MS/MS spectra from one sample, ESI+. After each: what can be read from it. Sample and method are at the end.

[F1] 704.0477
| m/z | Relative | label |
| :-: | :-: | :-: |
| 517.9956 | 105 |  |
| 582.0209 | 170 |  |
| 601.9250 | 94 |  |
| 602.0183 | 338 |  |
| 603.0209 | 78 |  |
| 622.0214 | 108 | C17H17FNO23+ |
| 643.9534 | 82 |  |
| 644.0083 | 999 | C16H15F3N2O22+• |
| 645.0325 | 89 |  |
| 685.9824 | 97 |  |
Best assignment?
Ion C18H21F3N3O23+; neutral C18H20F3N3O23, RDBE 9; structure open. RT 3.1 min.

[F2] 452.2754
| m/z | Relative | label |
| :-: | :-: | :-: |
| 107.0894 | 43 |  |
| 135.1196 | 126 |  |
| 219.2135 | 69 |  |
| 237.2209 | 79 | C16H29O+ |
| 280.2622 | 93 |  |
| 311.2580 | 999 | C19H35O3+ |
| 312.2592 | 146 |  |
| 347.1807 | 32 |  |
Which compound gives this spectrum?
[M+H]+ of LPE 16:1, C21H42NO7P (rule-based lipid annotation). RT 5.5 min.

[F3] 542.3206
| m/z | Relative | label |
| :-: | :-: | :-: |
| 104.1095 | 309 |  |
| 105.1129 | 49 |  |
| 146.9837 | 271 |  |
| 184.0741 | 48 |  |
| 337.2023 | 39 |  |
| 337.2724 | 177 | C19H38NaO3+ |
| 338.2765 | 49 |  |
| 483.2482 | 999 | C23H41NaO7P+ |
| 484.2519 | 285 |  |
| 542.3224 | 69 | precursor |
What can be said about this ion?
Likely formula C26H50NO7P ([M+Na]+, ion C26H50NNaO7P+). Class: Glycerophospholipids. (p = 0.99). RT 5.8 min.

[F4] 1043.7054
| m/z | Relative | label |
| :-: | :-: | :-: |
| 184.0741 | 999 | C5H15NO4P+ |
| 185.0727 | 64 |  |
| 339.2897 | 66 | C21H39O3+ |
| 485.2556 | 132 |  |
| 486.2710 | 48 |  |
| 522.3563 | 491 |  |
| 523.3604 | 77 |  |
| 544.3372 | 342 |  |
| 545.3347 | 110 |  |
| 1043.7126 | 61 | precursor |
Identity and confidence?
Ion formula C52H105N2O14P2+; adduct and structure open. Class: Glycerophospholipids. (p = 0.90). RT 6.1 min.

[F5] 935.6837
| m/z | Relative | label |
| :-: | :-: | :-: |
| 173.0221 | 90 | C3H10O6P+ |
| 327.3181 | 106 |  |
| 425.3023 | 472 |  |
| 426.3103 | 127 | C20H44NO8+ |
| 450.3297 | 267 |  |
| 451.3285 | 87 |  |
| 466.3283 | 118 |  |
| 468.3438 | 999 |  |
| 469.3484 | 167 |  |
| 490.3232 | 66 |  |
Which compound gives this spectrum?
Ion formula C46H101N2O12P2+; adduct and structure open. (p = 0.98). RT 6.7 min.

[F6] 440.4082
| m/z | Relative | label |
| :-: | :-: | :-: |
| 102.0954 | 95 |  |
| 123.1210 | 33 |  |
| 283.2635 | 717 | C18H35O2+ |
| 284.2666 | 163 |  |
| 300.2892 | 142 |  |
| 340.3207 | 999 | C21H42NO2+ |
| 341.3244 | 205 |  |
| 342.3221 | 32 |  |
| 440.4086 | 283 | precursor |
Which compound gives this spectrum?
Likely formula C27H53NO3 ([M+H]+, ion C27H54NO3+). (p = 0.97). RT 6.7 min.
Ranked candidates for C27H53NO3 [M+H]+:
- CCCCCCCCCCCCCCCC(=O)OCCN1C(C)(C)CC(O)CC1(C)C (in silico) 0.21
- something else 0.79

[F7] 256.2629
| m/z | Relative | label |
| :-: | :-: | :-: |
| 102.0928 | 154 | C5H12NO+ |
| 109.1022 | 39 | C8H13+ |
| 116.1074 | 58 | C6H14NO+ |
| 121.1106 | 26 |  |
| 126.1274 | 29 | C8H16N+ |
| 137.1321 | 53 | C10H17+ |
| 172.1675 | 28 |  |
| 173.1567 | 33 |  |
| 191.0141 | 31 |  |
| 256.2637 | 999 | precursor |
Which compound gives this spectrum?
Ion formula C16H34NO+; adduct and structure open. (p = 0.97). RT 7.1 min.
Ranked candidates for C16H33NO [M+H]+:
- N-undecylpentanamide, CCCCCCCCCCCNC(=O)CCCC 0.11
- N-(9-methyldecyl)pentanamide, CCCCC(=O)NCCCCCCCCC(C)C 0.09
- Palmitamide, CCCCCCCCCCCCCCCC(N)=O 0.08
- something else 0.72

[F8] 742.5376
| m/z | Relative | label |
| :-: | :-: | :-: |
| 95.0892 | 84 |  |
| 121.1028 | 49 | C9H13+ |
| 135.1198 | 57 |  |
| 263.2365 | 89 | C18H31O+ |
| 265.2542 | 126 | C18H33O+ |
| 308.2942 | 66 |  |
| 339.2860 | 66 |  |
| 601.5184 | 999 | C39H69O4+ |
| 602.5240 | 420 |  |
| 603.5272 | 84 |  |
Identity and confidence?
Level 3: PE 36:3 | C41H76NO8P | [M+H]+. RT 8.3 min.

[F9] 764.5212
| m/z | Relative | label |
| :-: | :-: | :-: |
| 120.9676 | 267 |  |
| 164.0103 | 999 |  |
| 184.0736 | 606 |  |
| 481.2904 | 92 | C21H47NaO8P+ |
| 601.5167 | 428 |  |
| 603.5234 | 87 |  |
| 623.4982 | 423 |  |
| 624.5102 | 142 | C35H72NNaO4P+ |
| 721.4771 | 143 | C39H71NaO8P+ |
| 764.5165 | 232 | precursor |
Best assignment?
Ion formula C41H76NNaO8P+; adduct and structure open. Class: Glycerophospholipids. (p = 0.98). RT 8.5 min.

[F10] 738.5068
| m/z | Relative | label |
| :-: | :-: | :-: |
| 95.0937 | 150 |  |
| 123.1197 | 195 |  |
| 147.1179 | 149 | C11H15+ |
| 263.2353 | 171 |  |
| 265.2511 | 280 |  |
| 337.2695 | 143 |  |
| 597.4849 | 584 |  |
| 598.4991 | 243 | C35H69NO4P+ |
| 599.4901 | 218 |  |
| 601.5168 | 999 |  |
What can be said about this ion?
Ion formula C41H73NO8P+; adduct and structure open. Class: Glycerophospholipids. (p = 0.95). RT 8.9 min.

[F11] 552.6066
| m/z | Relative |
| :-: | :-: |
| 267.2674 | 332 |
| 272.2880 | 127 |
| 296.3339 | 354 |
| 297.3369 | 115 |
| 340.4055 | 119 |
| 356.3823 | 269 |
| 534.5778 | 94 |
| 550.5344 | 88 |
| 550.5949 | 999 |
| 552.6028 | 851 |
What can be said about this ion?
Unassigned. RT 10.6 min.

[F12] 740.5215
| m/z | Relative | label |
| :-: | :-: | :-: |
| 164.0100 | 223 |  |
| 184.0747 | 238 | C5H15NO4P+ |
| 226.9517 | 284 |  |
| 263.2359 | 154 |  |
| 306.2753 | 192 |  |
| 430.9093 | 103 |  |
| 599.5040 | 999 | C39H67O4+ |
| 600.5117 | 415 | C35H71NO4P+ |
| 601.5132 | 221 |  |
| 602.5208 | 107 |  |
Identity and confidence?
Ion formula C41H75NO8P+; adduct and structure open. Class: Glycerophospholipids. (p = 1.00). RT 12.2 min.

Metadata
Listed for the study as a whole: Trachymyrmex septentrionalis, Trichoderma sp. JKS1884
Acquired on: maXis
This injection: treatment: untreated (dry); extract: dichloromethane:methanol 2:1; time: day 0; material: ants
Title: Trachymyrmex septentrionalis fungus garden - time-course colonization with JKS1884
Keywords: Fungal garden, Ants, Trachymyrmex septentrionalis, Fungus-growing ants, Trichoderma sp.
MassIVE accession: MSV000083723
